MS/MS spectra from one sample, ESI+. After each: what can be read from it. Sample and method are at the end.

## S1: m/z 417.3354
strong (>30%): 171.1372 [C10H19O2+] 271.2419 [C20H31+ (loss of C7H14O3)] 371.3311 [C26H43O+ (loss of CH2O2)] 381.3149 [C27H41O+ (loss of 2 H2O)] 399.3233 [C27H43O2+ (loss of H2O)] 417.3367 [C27H45O3+ (precursor)]
medium (5-30%): 159.1155 [C12H15+] 187.1465 [C14H19+] 272.2449 289.2498 303.2320 [C20H31O2+ (loss of C7H14O)] 353.3187 [C26H41+ (loss of CH2O2 + H2O)] 354.3251 363.3055 [C27H39+ (loss of 3 H2O)] 372.3333 382.3165 400.3258 401.3332
What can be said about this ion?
Ion formula C27H45O3+; adduct and structure open. tR 438 s.

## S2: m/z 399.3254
strong (>30%): 363.3022 [C27H39+ (loss of 2 H2O)] 399.3234 [C27H43O2+ (precursor)]
medium (5-30%): 97.1008 [C7H13+] 101.0719 113.0941 157.1017 [C12H13+] 197.1340 199.1523 203.1073 [C13H15O2+ (loss of C14H28)] 203.1779 [C15H23+ (loss of C12H20O2)] 230.1619 236.9291 239.1768 269.1880 [C19H25O+ (loss of C8H18O)] 296.2893 339.3081 364.3094 [C27H40+•] 381.3170 [C27H41O+ (loss of H2O)]
Identity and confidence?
Ion formula C27H43O2+; adduct and structure open. tR 384 s.
Possible structures (probability): CC(CCCC(C)(C)O)C1CCC2C3=CC=C4CC(O)CC(O)C4(C)C3CCC21C as [M+H-H2O]+, p=0.19; CC(C)CCCC(C)C1CCC2C3=CC=C4CC(O)C5OC5C4(C)C3CCC21C as [M+H]+, p=0.09; CC(CCC(O)C(C)(C)O)C1CCC2C3=CC=C4CC(O)CCC4(C)C3CCC21C as [M+H-H2O]+, p=0.06; other, p=0.66

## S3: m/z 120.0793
strong (>30%): 120.0807 [C8H10N+ (precursor)]
medium (5-30%): 93.0699 [C7H9+ (loss of HCN)] 96.9937 103.0530 [C8H7+ (loss of NH3)]
weak (<5%): 104.0570
Annotation?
Ion formula C8H10N+; adduct and structure open. tR 49 s.

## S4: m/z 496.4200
strong (>30%): 479.3914 [C26H55O7+ (loss of NH3)] 496.4180 [C26H58NO7+ (precursor)]
medium (5-30%): 89.0572 133.0879 239.1486 [C10H23O6+] 283.1752 [C12H27O7+] 285.2755 326.2849 349.2756 435.3722 480.3955 481.4033
weak (<5%): 97.1019 [C7H13+] 113.1269 178.1135 237.1111 262.1905 329.3242
What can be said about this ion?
Ion formula C26H58NO7+; adduct and structure open. Likely class: Organooxygen compounds. tR 434 s.

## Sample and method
Organism: Homo sapiens
Acquired on: maXis
Preparation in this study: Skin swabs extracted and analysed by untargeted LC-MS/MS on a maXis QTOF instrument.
Clinical group: psoriasis
Material: skin swab
Dataset: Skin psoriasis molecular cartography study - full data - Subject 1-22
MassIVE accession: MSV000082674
